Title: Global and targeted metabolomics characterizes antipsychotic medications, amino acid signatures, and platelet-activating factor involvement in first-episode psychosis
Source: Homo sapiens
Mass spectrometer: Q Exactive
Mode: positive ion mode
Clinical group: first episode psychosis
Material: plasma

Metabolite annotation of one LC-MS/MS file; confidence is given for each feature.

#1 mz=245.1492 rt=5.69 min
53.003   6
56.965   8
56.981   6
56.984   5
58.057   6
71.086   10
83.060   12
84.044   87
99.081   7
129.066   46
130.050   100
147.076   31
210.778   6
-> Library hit: CCCCCC(=O)NC(CCC(N)=O)C(=O)O; C11H20N2O4; [M+H]+.
Peak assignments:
- 71.086 = C5H11+ from *CCCCC
- 83.060 = C4H7N2+
- 84.044 = C4H6NO+
- 99.081 = C6H11O+ from *C(=O)CCCCC
- 129.066 = C5H9N2O2+
- 130.050 = C5H8NO3+ from *C(CCC(N)=O)C(=O)O
- 147.076 = C5H11N2O3+ from *NC(CCC(N)=O)C(=O)O

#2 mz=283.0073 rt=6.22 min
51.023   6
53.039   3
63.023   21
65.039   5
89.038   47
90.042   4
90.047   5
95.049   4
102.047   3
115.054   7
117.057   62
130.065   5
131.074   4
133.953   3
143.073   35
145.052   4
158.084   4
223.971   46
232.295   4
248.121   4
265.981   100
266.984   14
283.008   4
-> Likely formula C11H11BrN2O2 ([M+H]+, ion C11H12BrN2O2+). Class: Indoles and derivatives.
Possible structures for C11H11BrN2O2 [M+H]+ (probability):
- 2-amino-3-(6-bromo-1H-indol-3-yl)propanoic acid, NC(Cc1c[nH]c2cc(Br)ccc12)C(=O)O: 33%
- 5-Bromo-tryptophan, NC(Cc1c[nH]c2ccc(Br)cc12)C(=O)O: 22%
- other: 45%
Peak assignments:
- 51.023 = C4H3+
- 63.023 = C5H3+
- 65.039 = C5H5+
- 89.038 = C7H5+
- 115.054 = C9H7+
- 117.057 = C8H7N+•
- 130.065 = C9H8N+
- 143.073 = C10H9N+•
- 223.971 = C9H7BrNO+ loss of C2H5NO
- 265.981 = C11H9BrNO2+ loss of NH3
- 283.008 = C11H12BrN2O2+ (precursor)

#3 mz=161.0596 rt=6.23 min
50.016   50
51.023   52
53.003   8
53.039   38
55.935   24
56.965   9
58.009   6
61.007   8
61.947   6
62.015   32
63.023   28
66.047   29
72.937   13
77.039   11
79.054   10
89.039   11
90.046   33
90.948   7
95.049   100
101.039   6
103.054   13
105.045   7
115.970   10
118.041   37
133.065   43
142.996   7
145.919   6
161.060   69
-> Ion formula C10H9O2+; adduct and structure open.
Peak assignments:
- 50.016 = C4H2+•
- 51.023 = C4H3+
- 53.003 = C3HO+
- 53.039 = C4H5+
- 63.023 = C5H3+ loss of C5H6O2
- 77.039 = C6H5+ loss of C4H4O2
- 79.054 = C6H7+ loss of C4H2O2
- 89.039 = C7H5+ loss of C3H4O2
- 90.046 = C7H6+•
- 95.049 = C6H7O+ loss of C4H2O
- 101.039 = C8H5+ loss of C2H4O2
- 103.054 = C8H7+ loss of C2H2O2
- 118.041 = C8H6O+•
- 133.065 = C9H9O+ loss of CO
- 161.060 = C10H9O2+ (precursor)

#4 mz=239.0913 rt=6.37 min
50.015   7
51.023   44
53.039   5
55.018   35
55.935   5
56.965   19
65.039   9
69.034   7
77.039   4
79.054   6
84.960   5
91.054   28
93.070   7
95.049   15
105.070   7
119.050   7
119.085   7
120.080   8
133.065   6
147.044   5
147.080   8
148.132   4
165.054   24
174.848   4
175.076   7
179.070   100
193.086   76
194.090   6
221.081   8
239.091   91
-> Likely formula C12H14O5 ([M+H]+, ion C12H15O5+).
Possible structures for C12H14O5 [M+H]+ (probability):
- 3-carboxy-4-methyl-5-propylene-2-furanpropanoic acid, CC=Cc1oc(CCC(=O)O)c(C(=O)O)c1C: 25%
- 3,4-dimethyl-5-carboxyethyl-2-furanacrylic acid, Cc1c(C=CC(=O)O)oc(CCC(=O)O)c1C: 3%
- other: 72%
Peak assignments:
- 51.023 = C4H3+
- 53.039 = C4H5+
- 55.018 = C3H3O+
- 65.039 = C5H5+
- 69.034 = C4H5O+
- 77.039 = C6H5+
- 79.054 = C6H7+
- 91.054 = C7H7+
- 93.070 = C7H9+
- 95.049 = C6H7O+
- 105.070 = C8H9+
- 119.050 = C8H7O+
- 119.085 = C9H11+
- 133.065 = C9H9O+
- 147.044 = C9H7O2+ loss of C3H8O3
- 147.080 = C10H11O+ loss of C2H4O4
- 165.054 = C9H9O3+ loss of C3H6O2
- 175.076 = C11H11O2+ loss of CH2O2 + H2O
- 179.070 = C10H11O3+ loss of C2H4O2
- 193.086 = C11H13O3+ loss of CH2O2
- 221.081 = C12H13O4+ loss of H2O
- 239.091 = C12H15O5+ (precursor)

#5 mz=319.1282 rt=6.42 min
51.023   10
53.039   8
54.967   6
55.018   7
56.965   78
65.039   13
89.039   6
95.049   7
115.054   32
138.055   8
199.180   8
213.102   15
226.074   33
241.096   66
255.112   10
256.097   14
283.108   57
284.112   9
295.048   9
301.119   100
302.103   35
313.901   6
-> Likely formula C16H18N2O5 ([M+H]+, ion C16H19N2O5+).
Possible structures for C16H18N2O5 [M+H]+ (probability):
- C=CC1=C(C)C(=O)NC1(O)C=C1NC(=O)C(CCC(=O)O)=C1C: 7%
- C=CC1=C(C)C(O)(C=C2NC(=O)C(CCC(=O)O)=C2C)NC1=O: 4%
- other: 89%
Peak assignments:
- 51.023 = C4H3+
- 53.039 = C4H5+
- 55.018 = C3H3O+
- 65.039 = C5H5+
- 89.039 = C7H5+
- 95.049 = C6H7O+
- 115.054 = C9H7+
- 138.055 = C7H8NO2+
- 213.102 = C13H13N2O+
- 226.074 = C13H10N2O2+•
- 241.096 = C14H13N2O2+ loss of C2H6O3
- 255.112 = C15H15N2O2+ loss of CH2O2 + H2O
- 256.097 = C15H14NO3+ loss of CH5NO2
- 283.108 = C16H15N2O3+ loss of 2 H2O
- 301.119 = C16H17N2O4+ loss of H2O
- 302.103 = C16H16NO5+ loss of NH3

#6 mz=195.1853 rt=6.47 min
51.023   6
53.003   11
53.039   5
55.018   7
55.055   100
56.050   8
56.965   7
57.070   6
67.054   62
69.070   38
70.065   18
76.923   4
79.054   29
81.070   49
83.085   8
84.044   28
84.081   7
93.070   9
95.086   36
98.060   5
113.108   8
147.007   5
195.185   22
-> Ion formula C12H23N2+; adduct and structure open. Class: Organonitrogen compounds.
Peak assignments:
- 51.023 = C4H3+
- 53.039 = C4H5+
- 55.055 = C4H7+
- 56.050 = C3H6N+
- 57.070 = C4H9+
- 67.054 = C5H7+
- 69.070 = C5H9+
- 70.065 = C4H8N+
- 79.054 = C6H7+
- 81.070 = C6H9+
- 83.085 = C6H11+
- 84.081 = C5H10N+
- 93.070 = C7H9+
- 95.086 = C7H11+
- 113.108 = C6H13N2+ loss of C6H10
- 195.185 = C12H23N2+ (precursor)

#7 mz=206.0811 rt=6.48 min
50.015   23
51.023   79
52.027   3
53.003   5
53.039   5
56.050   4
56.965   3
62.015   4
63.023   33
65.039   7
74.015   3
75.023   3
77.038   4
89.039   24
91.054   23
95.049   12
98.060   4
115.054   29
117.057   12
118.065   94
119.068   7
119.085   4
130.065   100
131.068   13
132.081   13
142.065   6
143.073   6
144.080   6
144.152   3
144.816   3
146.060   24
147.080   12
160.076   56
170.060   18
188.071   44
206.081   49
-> [M+H]+ of C11H11NO3. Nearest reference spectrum Indolelactic acid, O=C(O)C(O)Cc1c[nH]c2ccccc12; the fit is partial, so an isomer is as likely. Belongs to Organoheterocyclic compounds > Indoles and derivatives.
Peak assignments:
- 91.054 = C7H7+
- 115.054 = C9H7+ loss of C2H5NO3
- 117.057 = C8H7N+•
- 118.065 = C8H8N+ loss of C3H4O3
- 130.065 = C9H8N+ loss of C2H4O3
- 132.081 = C9H10N+ loss of C2H2O3
- 142.065 = C10H8N+ loss of CH2O2 + H2O
- 144.080 = C10H10N+ loss of CH2O3
- 146.060 = C9H8NO+ loss of C2H4O2
- 160.076 = C10H10NO+ loss of CH2O2
- 170.060 = C11H8NO+ loss of 2 H2O
- 188.071 = C11H10NO2+ loss of H2O
- 206.081 = C11H12NO3+ (precursor)

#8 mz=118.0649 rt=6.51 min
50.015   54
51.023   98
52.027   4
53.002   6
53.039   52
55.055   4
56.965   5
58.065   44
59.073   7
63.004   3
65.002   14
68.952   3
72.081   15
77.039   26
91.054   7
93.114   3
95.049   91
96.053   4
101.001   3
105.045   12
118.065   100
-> Ion formula C8H8N+; adduct and structure open. May be an in-source fragment.
Peak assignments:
- 50.015 = C4H2+•
- 51.023 = C4H3+ loss of C4H5N
- 53.039 = C4H5+ loss of C4H3N
- 77.039 = C6H5+ loss of C2H3N
- 91.054 = C7H7+ loss of HCN
- 118.065 = C8H8N+ (precursor)

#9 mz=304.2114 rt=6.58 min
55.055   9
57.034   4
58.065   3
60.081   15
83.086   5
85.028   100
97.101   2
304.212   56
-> Fragments are those of a acylcarnitine. Mass fits CAR 8:0;O, C15H29NO5, as [M+H]+.
Peak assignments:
- 55.055 = C4H7+
- 57.034 = C3H5O+
- 60.081 = C3H10N+
- 83.086 = C6H11+
- 85.028 = C4H5O2+
- 304.212 = C15H30NO5+ (precursor)

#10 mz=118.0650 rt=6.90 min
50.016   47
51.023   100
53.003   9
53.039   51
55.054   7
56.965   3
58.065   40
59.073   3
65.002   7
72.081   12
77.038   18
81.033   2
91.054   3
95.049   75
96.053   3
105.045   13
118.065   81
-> Ion formula C8H8N+; adduct and structure open.
Peak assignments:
- 50.016 = C4H2+•
- 51.023 = C4H3+ loss of C4H5N
- 53.039 = C4H5+ loss of C4H3N
- 77.038 = C6H5+ loss of C2H3N
- 118.065 = C8H8N+ (precursor)

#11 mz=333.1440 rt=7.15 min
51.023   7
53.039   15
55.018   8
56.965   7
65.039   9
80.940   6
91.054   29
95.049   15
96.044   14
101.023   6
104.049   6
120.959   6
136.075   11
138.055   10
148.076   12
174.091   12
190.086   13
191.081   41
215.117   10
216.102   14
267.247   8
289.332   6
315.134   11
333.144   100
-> Ion formula C17H21N2O5+; adduct and structure open.
Possible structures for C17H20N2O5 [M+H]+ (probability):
- Cc1ccc2c(c1)N1C(=O)OCC1CCN(C(=O)CCC(=O)O)C2: 15%
- other: 85%
Peak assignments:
- 51.023 = C4H3+
- 53.039 = C4H5+
- 55.018 = C3H3O+
- 65.039 = C5H5+
- 91.054 = C7H7+
- 95.049 = C6H7O+
- 96.044 = C5H6NO+
- 101.023 = C4H5O3+
- 104.049 = C7H6N+
- 136.075 = C8H10NO+
- 138.055 = C7H8NO2+
- 148.076 = C9H10NO+
- 174.091 = C11H12NO+
- 190.086 = C11H12NO2+
- 191.081 = C10H11N2O2+
- 215.117 = C13H15N2O+
- 216.102 = C13H14NO2+
- 315.134 = C17H19N2O4+ loss of H2O
- 333.144 = C17H21N2O5+ (precursor)

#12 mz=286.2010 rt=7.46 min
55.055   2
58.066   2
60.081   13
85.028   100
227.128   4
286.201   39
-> [M+H]+ of CAR 8:1, C15H27NO4 (rule-based lipid annotation).
Peak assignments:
- 60.081 = C3H10N+
- 85.028 = C4H5O2+
- 286.201 = C15H28NO4+ (precursor)
